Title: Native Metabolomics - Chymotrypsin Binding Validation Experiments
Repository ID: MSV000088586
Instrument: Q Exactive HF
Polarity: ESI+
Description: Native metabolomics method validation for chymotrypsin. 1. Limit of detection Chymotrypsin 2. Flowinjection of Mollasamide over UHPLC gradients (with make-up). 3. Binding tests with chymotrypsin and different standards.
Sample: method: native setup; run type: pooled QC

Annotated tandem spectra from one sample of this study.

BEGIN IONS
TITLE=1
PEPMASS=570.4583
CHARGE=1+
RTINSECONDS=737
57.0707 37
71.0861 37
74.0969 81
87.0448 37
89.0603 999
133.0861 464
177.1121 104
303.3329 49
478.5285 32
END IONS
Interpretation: Likely formula C29H60O9 ([M+NH4]+, ion C29H64NO9+). Class: Organooxygen compounds. Confidence 0.93.
Peak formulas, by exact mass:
89.0603 C4H9O2+
133.0861 C6H13O3+
177.1121 C8H17O4+
Chance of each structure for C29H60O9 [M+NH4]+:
CCCCCCCCCCCC(C)OCCOCCOCCOCCOCCOCCOCCOCCO 0.26
CCCCCCCCCCCCCOCCOCCOCCOCCOCCOCCOCCOCCO 0.14
CCCCCCCCCCC(CC)OCCOCCOCCOCCOCCOCCOCCOCCO (in silico) 0.04
CCCCCCC(CCCCCC)OCCOCCOCCOCCOCCOCCOCCOCCO (in silico) 0.03
not listed 0.53

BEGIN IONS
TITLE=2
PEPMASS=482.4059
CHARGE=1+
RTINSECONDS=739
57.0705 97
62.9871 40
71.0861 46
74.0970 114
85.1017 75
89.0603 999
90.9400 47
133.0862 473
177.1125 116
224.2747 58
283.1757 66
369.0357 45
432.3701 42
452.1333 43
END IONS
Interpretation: Likely formula C25H52O7 ([M+NH4]+, ion C25H56NO7+). Class: Organooxygen compounds. Confidence 0.95.
Peak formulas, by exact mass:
57.0705 C4H9+
71.0861 C5H11+
85.1017 C6H13+
283.1757 C12H27O7+
432.3701 C24H50NO5+ (CH6O2 lost)
Chance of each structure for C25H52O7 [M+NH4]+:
CCCCCCCCCCCCCOCCOCCOCCOCCOCCOCCO 0.30
CC(C)CCCCCCCCCCOCCOCCOCCOCCOCCOCCO 0.11
not listed 0.59

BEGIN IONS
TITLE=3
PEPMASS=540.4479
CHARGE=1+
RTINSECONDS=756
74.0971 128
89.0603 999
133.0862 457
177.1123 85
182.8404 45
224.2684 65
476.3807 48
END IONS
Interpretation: Likely formula C28H58O8 ([M+NH4]+, ion C28H62NO8+). Class: Organooxygen compounds. Confidence 0.92.
Chance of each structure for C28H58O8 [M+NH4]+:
CCCCCCCCCCCCCCOCCOCCOCCOCCOCCOCCOCCO 0.38
CCCCCCCCCCCCC(C)OCCOCCOCCOCCOCCOCCOCCO (in silico) 0.08
not listed 0.54

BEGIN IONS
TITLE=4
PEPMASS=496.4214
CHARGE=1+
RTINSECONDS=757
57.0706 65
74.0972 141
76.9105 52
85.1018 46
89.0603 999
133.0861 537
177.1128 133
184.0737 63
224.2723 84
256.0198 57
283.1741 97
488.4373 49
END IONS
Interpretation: Likely formula C26H54O7 ([M+NH4]+, ion C26H58NO7+). Class: Organooxygen compounds. Confidence 0.93.
Peak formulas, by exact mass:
57.0706 C4H9+
85.1018 C6H13+
Chance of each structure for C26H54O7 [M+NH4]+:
3,6,9,12,15,18-Hexaoxadotriacontan-1-ol, CCCCCCCCCCCCCCOCCOCCOCCOCCOCCOCCO 0.30
CCCCCCCCCCCCC(C)OCCOCCOCCOCCOCCOCCO (in silico) 0.07
not listed 0.63

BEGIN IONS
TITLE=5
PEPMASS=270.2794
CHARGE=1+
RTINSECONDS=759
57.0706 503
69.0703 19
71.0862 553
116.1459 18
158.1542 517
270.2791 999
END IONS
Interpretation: Likely formula C17H35NO ([M+H]+, ion C17H36NO+). Confidence 0.97.
Peak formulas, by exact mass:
57.0706 C4H9+
71.0862 C5H11+
158.1542 C9H20NO+
270.2791 C17H36NO+ precursor
Chance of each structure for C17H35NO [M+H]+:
N,N-bis(2-ethylhexyl)formamide, CCCCC(CC)CN(C=O)CC(CC)CCCC 0.28
N,N-dioctylformamide, CCCCCCCCN(C=O)CCCCCCCC 0.06
N-octylnonanamide, CCCCCCCCNC(=O)CCCCCCCC 0.04
not listed 0.62

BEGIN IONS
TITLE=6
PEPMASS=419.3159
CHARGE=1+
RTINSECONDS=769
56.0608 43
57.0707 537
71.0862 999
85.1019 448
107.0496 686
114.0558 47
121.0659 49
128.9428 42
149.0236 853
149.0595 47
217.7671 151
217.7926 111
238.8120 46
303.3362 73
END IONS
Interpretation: Likely formula C26H42O4 ([M+H]+, ion C26H43O4+). Confidence 0.95.
Peak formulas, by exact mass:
57.0707 C4H9+
71.0862 C5H11+
85.1019 C6H13+
107.0496 C7H7O+
121.0659 C8H9O+
149.0236 C8H5O3+
149.0595 C9H9O2+

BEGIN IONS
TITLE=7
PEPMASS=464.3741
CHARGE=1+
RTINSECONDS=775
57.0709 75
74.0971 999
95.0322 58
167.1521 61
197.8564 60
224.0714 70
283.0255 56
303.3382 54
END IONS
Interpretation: Ion formula C28H50NO4+; adduct and structure open. Confidence 0.91.
Peak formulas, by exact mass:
57.0709 C4H9+
74.0971 C4H12N+

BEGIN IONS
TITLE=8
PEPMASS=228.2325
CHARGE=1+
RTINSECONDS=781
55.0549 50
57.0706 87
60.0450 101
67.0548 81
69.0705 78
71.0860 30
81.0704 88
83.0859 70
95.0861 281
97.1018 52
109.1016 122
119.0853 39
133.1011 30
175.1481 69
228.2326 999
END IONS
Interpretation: Likely formula C14H29NO ([M+H]+, ion C14H30NO+). Confidence 0.83.
Peak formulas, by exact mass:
55.0549 C4H7+
57.0706 C4H9+
60.0450 C2H6NO+
67.0548 C5H7+
69.0705 C5H9+
71.0860 C5H11+
81.0704 C6H9+
83.0859 C6H11+
95.0861 C7H11+
97.1018 C7H13+
109.1016 C8H13+
228.2326 C14H30NO+ precursor

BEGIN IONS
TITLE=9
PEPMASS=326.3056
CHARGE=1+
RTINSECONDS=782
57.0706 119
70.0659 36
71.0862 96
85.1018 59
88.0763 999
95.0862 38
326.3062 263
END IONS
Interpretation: Ion formula C20H40NO2+; adduct and structure open. Confidence 1.00.
Peak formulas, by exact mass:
57.0706 C4H9+
71.0862 C5H11+
85.1018 C6H13+
88.0763 C4H10NO+
326.3062 C20H40NO2+ precursor

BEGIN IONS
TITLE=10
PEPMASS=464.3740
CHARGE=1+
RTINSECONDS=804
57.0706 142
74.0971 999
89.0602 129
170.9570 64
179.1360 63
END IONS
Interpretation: Ion formula C28H50NO4+; adduct and structure open. Confidence 0.93.
Peak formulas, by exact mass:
57.0706 C4H9+
74.0971 C4H12N+

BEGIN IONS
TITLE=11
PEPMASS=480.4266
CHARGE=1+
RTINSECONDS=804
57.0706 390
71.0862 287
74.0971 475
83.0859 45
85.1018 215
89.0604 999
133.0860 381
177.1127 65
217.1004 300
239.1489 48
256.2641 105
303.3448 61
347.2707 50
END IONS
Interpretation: Ion formula C26H58NO6+; adduct and structure open. Class: Organooxygen compounds. Confidence 0.98.
Peak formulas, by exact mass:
57.0706 C4H9+
71.0862 C5H11+
83.0859 C6H11+
85.1018 C6H13+
239.1489 C10H23O6+
256.2641 C16H34NO+

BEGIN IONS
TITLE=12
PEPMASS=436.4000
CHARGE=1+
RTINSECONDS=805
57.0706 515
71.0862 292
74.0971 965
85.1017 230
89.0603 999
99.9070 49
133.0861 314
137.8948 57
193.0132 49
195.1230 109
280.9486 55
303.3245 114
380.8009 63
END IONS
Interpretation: Ion formula C24H54NO5+; adduct and structure open. Class: Organooxygen compounds. Confidence 0.99.
Peak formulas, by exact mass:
57.0706 C4H9+
71.0862 C5H11+
85.1017 C6H13+
195.1230 C8H19O5+

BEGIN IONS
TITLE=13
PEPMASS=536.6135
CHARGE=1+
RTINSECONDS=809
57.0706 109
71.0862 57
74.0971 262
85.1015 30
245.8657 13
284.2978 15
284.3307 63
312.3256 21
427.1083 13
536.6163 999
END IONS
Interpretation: Ion formula C37H78N+; adduct and structure open. Class: Organonitrogen compounds. Confidence 1.00.
Peak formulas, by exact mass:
57.0706 C4H9+
71.0862 C5H11+
74.0971 C4H12N+
85.1015 C6H13+
536.6163 C37H78N+ precursor

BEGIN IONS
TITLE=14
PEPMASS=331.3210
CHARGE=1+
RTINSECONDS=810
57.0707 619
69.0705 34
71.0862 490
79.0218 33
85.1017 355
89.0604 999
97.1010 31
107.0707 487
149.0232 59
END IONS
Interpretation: Likely formula C20H42O3 ([M+H]+, ion C20H43O3+). Class: Organooxygen compounds. Confidence 0.98.
Peak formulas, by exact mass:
57.0707 C4H9+
71.0862 C5H11+
85.1017 C6H13+
107.0707 C4H11O3+
Chance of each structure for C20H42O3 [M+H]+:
1-[2-(2-butoxyethoxy)ethoxy]dodecane, CCCCCCCCCCCCOCCOCCOCCCC 0.49
2-(2-hexadecoxyethoxy)ethanol, CCCCCCCCCCCCCCCCOCCOCCO 0.09
not listed 0.42

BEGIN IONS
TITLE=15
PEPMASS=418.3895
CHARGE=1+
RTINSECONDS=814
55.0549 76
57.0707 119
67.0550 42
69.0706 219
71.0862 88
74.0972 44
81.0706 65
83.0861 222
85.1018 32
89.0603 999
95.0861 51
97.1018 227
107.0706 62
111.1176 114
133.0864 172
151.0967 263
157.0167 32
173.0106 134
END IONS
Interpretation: Likely formula C24H48O4 ([M+NH4]+, ion C24H52NO4+). Class: Organooxygen compounds. Confidence 0.94.
Peak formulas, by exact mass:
55.0549 C4H7+
57.0707 C4H9+
67.0550 C5H7+
69.0706 C5H9+
71.0862 C5H11+
81.0706 C6H9+
83.0861 C6H11+
95.0861 C7H11+
97.1018 C7H13+
107.0706 C4H11O3+
111.1176 C8H15+
151.0967 C6H15O4+
Chance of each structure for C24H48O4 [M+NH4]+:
2-[2-[2-[(Z)-octadec-9-enoxy]ethoxy]ethoxy]ethanol, CCCCCCCCC=CCCCCCCCCOCCOCCOCCO 0.44
not listed 0.56

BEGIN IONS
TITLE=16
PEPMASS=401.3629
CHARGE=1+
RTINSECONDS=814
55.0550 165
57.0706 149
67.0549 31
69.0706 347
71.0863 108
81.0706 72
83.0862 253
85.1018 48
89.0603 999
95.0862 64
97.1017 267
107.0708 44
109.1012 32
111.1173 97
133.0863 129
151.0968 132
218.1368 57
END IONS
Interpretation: Likely formula C24H48O4 ([M+H]+, ion C24H49O4+). Class: Organooxygen compounds. Confidence 0.98.
Peak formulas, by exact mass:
55.0550 C4H7+
57.0706 C4H9+
69.0706 C5H9+
71.0863 C5H11+
81.0706 C6H9+
83.0862 C6H11+
85.1018 C6H13+
95.0862 C7H11+
97.1017 C7H13+
107.0708 C4H11O3+
111.1173 C8H15+
151.0968 C6H15O4+
Chance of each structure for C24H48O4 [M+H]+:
2-[2-[2-[(Z)-octadec-9-enoxy]ethoxy]ethoxy]ethanol, CCCCCCCCC=CCCCCCCCCOCCOCCOCCO 0.47
not listed 0.53

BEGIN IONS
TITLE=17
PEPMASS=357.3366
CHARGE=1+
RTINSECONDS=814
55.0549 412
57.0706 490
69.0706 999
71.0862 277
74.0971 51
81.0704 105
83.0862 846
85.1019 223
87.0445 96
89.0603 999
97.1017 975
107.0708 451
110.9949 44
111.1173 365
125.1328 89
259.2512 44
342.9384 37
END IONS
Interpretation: Likely formula C22H44O3 ([M+H]+, ion C22H45O3+). Confidence 0.90.
Peak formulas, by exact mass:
55.0549 C4H7+
57.0706 C4H9+
69.0706 C5H9+
71.0862 C5H11+
81.0704 C6H9+
83.0862 C6H11+
85.1019 C6H13+
87.0445 C4H7O2+
97.1017 C7H13+
107.0708 C4H11O3+
111.1173 C8H15+
125.1328 C9H17+
Chance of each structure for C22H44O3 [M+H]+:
20-hydroxyicosyl acetate, CC(=O)OCCCCCCCCCCCCCCCCCCCCO 0.23
not listed 0.77

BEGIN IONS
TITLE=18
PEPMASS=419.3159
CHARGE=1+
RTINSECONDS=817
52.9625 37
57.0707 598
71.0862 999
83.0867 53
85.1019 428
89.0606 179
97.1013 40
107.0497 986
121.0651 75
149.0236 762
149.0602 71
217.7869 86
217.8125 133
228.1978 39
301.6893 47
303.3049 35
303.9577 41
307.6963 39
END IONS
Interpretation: Likely formula C26H42O4 ([M+H]+, ion C26H43O4+). Confidence 0.95.
Peak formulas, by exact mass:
57.0707 C4H9+
71.0862 C5H11+
83.0867 C6H11+
85.1019 C6H13+
97.1013 C7H13+
107.0497 C7H7O+
121.0651 C8H9O+
149.0236 C8H5O3+
149.0602 C9H9O2+
